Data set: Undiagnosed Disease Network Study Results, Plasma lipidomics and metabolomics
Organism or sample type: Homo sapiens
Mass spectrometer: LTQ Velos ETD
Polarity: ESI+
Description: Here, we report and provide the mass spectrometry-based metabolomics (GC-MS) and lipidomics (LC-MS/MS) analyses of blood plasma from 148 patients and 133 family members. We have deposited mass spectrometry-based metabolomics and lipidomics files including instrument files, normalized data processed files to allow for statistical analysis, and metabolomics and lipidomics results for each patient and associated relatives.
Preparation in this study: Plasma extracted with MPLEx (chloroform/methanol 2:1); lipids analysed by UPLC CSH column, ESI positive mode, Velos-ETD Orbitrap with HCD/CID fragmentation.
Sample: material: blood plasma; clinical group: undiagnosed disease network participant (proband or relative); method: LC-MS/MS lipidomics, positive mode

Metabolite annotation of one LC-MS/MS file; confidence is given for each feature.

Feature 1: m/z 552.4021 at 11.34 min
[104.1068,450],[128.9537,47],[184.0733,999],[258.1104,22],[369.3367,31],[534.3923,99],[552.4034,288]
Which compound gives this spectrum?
Level 3: LPC 20:0 | C28H58NO7P | [M+H]+. The spectrum gives chain length, not branching or attachment site.
Peak assignments: 104.1068: C5H14NO+ | 184.0733: C5H15NO4P+ | 534.3923: C28H57NO6P+ (loss of H2O) | 552.4034: C28H59NO7P+ precursor

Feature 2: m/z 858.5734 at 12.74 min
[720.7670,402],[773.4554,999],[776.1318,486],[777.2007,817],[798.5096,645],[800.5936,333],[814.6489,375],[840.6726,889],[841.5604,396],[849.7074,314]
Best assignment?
No annotation.

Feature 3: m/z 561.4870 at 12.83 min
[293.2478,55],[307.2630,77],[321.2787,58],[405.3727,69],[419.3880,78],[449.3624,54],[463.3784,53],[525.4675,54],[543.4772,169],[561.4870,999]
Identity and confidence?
Ion formula C36H65O4+; adduct and structure open. Likely class: Fatty Acyls. Estimated probability 0.99.
Peak assignments: 293.2478: C19H33O2+ | 307.2630: C20H35O2+ | 321.2787: C21H37O2+ | 405.3727: C27H49O2+ (loss of C9H16O2) | 419.3880: C28H51O2+ (loss of C8H14O2) | 449.3624: C28H49O4+ (loss of C8H16) | 463.3784: C29H51O4+ (loss of C7H14) | 525.4675: C36H61O2+ (loss of 2 H2O) | 543.4772: C36H63O3+ (loss of H2O) | 561.4870: C36H65O4+ precursor

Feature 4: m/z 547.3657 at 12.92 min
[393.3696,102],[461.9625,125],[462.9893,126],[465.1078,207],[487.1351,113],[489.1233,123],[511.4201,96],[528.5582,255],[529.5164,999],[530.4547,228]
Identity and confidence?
No confident match or formula.

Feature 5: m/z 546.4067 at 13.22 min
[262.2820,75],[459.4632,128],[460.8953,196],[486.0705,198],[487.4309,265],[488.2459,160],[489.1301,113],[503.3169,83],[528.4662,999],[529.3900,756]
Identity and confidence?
No annotation.

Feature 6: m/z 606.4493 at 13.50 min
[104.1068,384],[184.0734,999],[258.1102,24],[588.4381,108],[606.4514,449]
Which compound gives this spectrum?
Fragments are those of a lysophosphatidylcholine. Mass fits LPC 24:1, C32H64NO7P, as [M+H]+.
Peak assignments: 104.1068: C5H14NO+ | 184.0734: C5H15NO4P+ | 588.4381: C32H63NO6P+ (loss of H2O) | 606.4514: C32H65NO7P+ precursor

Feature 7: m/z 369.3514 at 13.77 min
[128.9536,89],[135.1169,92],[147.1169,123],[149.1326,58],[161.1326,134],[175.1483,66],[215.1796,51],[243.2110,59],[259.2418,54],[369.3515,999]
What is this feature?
Ion formula C27H45+; adduct and structure open. Estimated probability 1.00.
Peak assignments: 135.1169: C10H15+ | 147.1169: C11H15+ | 149.1326: C11H17+ | 161.1326: C12H17+ | 175.1483: C13H19+ (loss of C14H26) | 215.1796: C16H23+ (loss of C11H22) | 243.2110: C18H27+ (loss of C9H18) | 259.2418: C19H31+ (loss of C8H14) | 369.3515: C27H45+ precursor

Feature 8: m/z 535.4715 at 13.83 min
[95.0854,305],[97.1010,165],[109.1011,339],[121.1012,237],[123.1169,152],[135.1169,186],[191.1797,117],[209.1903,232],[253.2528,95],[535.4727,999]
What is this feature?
Ion formula C34H63O4+; adduct and structure open. Likely class: Glycerolipids. Estimated probability 0.95.
Peak assignments: 95.0854: C7H11+ | 97.1010: C7H13+ | 109.1011: C8H13+ | 121.1012: C9H13+ | 123.1169: C9H15+ | 135.1169: C10H15+ | 191.1797: C14H23+ | 209.1903: C14H25O+ | 253.2528: C17H33O+ | 535.4727: C34H63O4+ precursor

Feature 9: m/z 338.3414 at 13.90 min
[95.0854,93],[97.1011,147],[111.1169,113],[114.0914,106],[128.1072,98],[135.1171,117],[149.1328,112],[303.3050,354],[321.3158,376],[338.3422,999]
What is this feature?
[M+H]+ of FA 22:1 amide, C22H43NO; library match, given at the level the spectrum supports.
Peak assignments: 97.1011: C7H13+ | 111.1169: C8H15+ | 114.0914: C6H12NO+ | 128.1072: C7H14NO+ | 135.1171: C10H15+ | 149.1328: C11H17+ (loss of C11H27NO) | 303.3050: C22H39+ (loss of H2O + NH3) | 321.3158: C22H41O+ (loss of NH3) | 338.3422: C22H44NO+ precursor

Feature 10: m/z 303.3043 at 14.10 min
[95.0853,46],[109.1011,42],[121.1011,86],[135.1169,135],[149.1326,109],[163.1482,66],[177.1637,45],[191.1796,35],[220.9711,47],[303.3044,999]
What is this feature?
Ion formula C22H39+; adduct and structure open. May be an in-source fragment. Estimated probability 1.00.
Peak assignments: 95.0853: C7H11+ | 109.1011: C8H13+ (loss of C14H26) | 121.1011: C9H13+ (loss of C13H26) | 135.1169: C10H15+ (loss of C12H24) | 149.1326: C11H17+ (loss of C11H22) | 163.1482: C12H19+ (loss of C10H20) | 177.1637: C13H21+ (loss of C9H18) | 191.1796: C14H23+ (loss of C8H16) | 303.3044: C22H39+ precursor

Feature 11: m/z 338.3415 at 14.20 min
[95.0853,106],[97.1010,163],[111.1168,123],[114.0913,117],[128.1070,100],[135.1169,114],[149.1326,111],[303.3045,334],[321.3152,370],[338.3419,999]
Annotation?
C22H43NO, seen as [M+H]+: FA 22:1 amide. Double-bond position and branching are not determined.
Peak assignments: 97.1010: C7H13+ | 111.1168: C8H15+ | 114.0913: C6H12NO+ | 128.1070: C7H14NO+ | 135.1169: C10H15+ | 149.1326: C11H17+ (loss of C11H27NO) | 303.3045: C22H39+ (loss of H2O + NH3) | 321.3152: C22H41O+ (loss of NH3) | 338.3419: C22H44NO+ precursor

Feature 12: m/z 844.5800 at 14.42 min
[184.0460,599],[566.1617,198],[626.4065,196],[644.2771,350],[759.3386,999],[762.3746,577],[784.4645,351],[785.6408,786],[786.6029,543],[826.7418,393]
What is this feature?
Unassigned.
